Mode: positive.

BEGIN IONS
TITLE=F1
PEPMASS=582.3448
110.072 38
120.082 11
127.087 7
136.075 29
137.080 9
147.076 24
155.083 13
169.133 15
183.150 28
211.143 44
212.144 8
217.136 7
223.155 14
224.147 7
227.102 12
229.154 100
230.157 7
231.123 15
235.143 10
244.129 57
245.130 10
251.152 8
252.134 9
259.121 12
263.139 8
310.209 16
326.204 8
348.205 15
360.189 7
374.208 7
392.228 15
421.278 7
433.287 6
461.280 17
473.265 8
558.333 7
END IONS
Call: Unknown. Retention time: 5.5 min.

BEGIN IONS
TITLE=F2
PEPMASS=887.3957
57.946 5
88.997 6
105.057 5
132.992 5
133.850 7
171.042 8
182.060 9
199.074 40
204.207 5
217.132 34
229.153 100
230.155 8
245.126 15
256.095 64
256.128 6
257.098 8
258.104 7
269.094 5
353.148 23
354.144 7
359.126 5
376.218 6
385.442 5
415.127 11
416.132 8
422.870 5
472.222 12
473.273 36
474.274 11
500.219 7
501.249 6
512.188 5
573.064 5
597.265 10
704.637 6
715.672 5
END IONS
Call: Unknown. Retention time: 6.8 min.

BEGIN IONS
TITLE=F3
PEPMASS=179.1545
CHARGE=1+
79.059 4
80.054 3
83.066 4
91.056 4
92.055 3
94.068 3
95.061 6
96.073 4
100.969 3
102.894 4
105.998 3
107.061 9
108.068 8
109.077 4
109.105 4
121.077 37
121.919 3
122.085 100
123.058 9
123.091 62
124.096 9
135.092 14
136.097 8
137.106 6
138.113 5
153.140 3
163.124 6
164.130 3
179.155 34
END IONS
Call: C11H19N2+; most likely C11H18N2 as [M+H]+. No structure assigned. (p = 0.96). Retention time: 6.4 min.
Possible structures for C11H18N2 [M+H]+ (probability): 0.48 Cc1cnc(C)c(CCC(C)C)n1 | 0.12 3,5-dimethyl-2-(3-methylbutyl)pyrazine, Cc1cnc(CCC(C)C)c(C)n1 | 0.04 5-Isopentyl-2,3-dimethylpyrazine, Cc1ncc(CCC(C)C)nc1C | 0.36 not listed
Fragment ions: m/z 179.155 precursor | m/z 163.124 C10H15N2+ (CH4 lost) | m/z 135.092 C8H11N2+ (C3H8 lost) | m/z 123.091 C7H11N2+ (C4H8 lost) | m/z 121.077 C7H9N2+ (C4H10 lost) | m/z 107.061 C6H7N2+ (C5H12 lost) | m/z 95.061 C5H7N2+ (C6H12 lost)

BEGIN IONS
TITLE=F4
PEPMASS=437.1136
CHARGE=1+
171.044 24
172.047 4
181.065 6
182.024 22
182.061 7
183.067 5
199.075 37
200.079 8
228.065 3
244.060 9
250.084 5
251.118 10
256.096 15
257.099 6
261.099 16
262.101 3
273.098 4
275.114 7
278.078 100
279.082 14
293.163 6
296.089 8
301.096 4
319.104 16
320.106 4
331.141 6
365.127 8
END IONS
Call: Composition C21H22N2NaO5S+; not identified further. (p = 1.00). Retention time: 6.3 min.
Fragment ions: m/z 331.141 C19H20N2NaO2+ (C2H2O3S lost) | m/z 296.089 C15H15NNaO4+ (C6H7NOS lost) | m/z 278.078 C15H13NNaO3+ (C6H9NO2S lost) | m/z 261.099 C15H14N2NaO+ (C6H8O4S lost) | m/z 250.084 C14H13NNaO2+ (C7H9NO3S lost) | m/z 183.067 C9H11O4+

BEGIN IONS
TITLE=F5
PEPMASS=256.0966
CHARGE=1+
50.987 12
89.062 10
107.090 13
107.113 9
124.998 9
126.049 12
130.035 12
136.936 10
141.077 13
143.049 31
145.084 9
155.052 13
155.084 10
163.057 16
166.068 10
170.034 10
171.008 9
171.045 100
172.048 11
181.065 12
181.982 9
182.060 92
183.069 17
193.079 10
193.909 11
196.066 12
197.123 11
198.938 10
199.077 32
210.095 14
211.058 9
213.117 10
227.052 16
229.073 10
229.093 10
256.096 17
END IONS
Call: Composition C15H14NO3+; not identified further. (p = 0.95). Retention time: 6.8 min.
Possible structures for C15H13NO3 [M+H]+ (probability): 0.26 pranoprofen, CC(C(=O)O)c1ccc2c(c1)Cc1cccnc1O2 | 0.03 10-ethylphenoxazine-4-carboxylic acid, CCN1c2ccccc2Oc2c(C(=O)O)cccc21 | 0.71 not listed
Fragment ions: m/z 256.096 precursor | m/z 199.077 C13H11O2+ (C2H3NO lost) | m/z 182.060 C12H8NO+ (C3H6O2 lost) | m/z 181.065 C13H9O+ (C2H5NO2 lost) | m/z 171.045 C11H7O2+ (C4H7NO lost) | m/z 163.057 C13H7+ (C2H7NO3 lost) | m/z 155.084 C12H11+ (C3H3NO3 lost) | m/z 143.049 C10H7O+ (C5H7NO2 lost)

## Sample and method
Organism or sample type: Staphylococcus aureus
MS platform: maxis
Preparation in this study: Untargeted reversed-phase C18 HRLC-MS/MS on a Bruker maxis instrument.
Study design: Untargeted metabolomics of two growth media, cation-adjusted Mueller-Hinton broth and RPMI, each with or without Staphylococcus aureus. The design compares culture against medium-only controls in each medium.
Medium: CA-MHB
Project: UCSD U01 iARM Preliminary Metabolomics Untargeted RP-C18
Keywords: UCSD U01
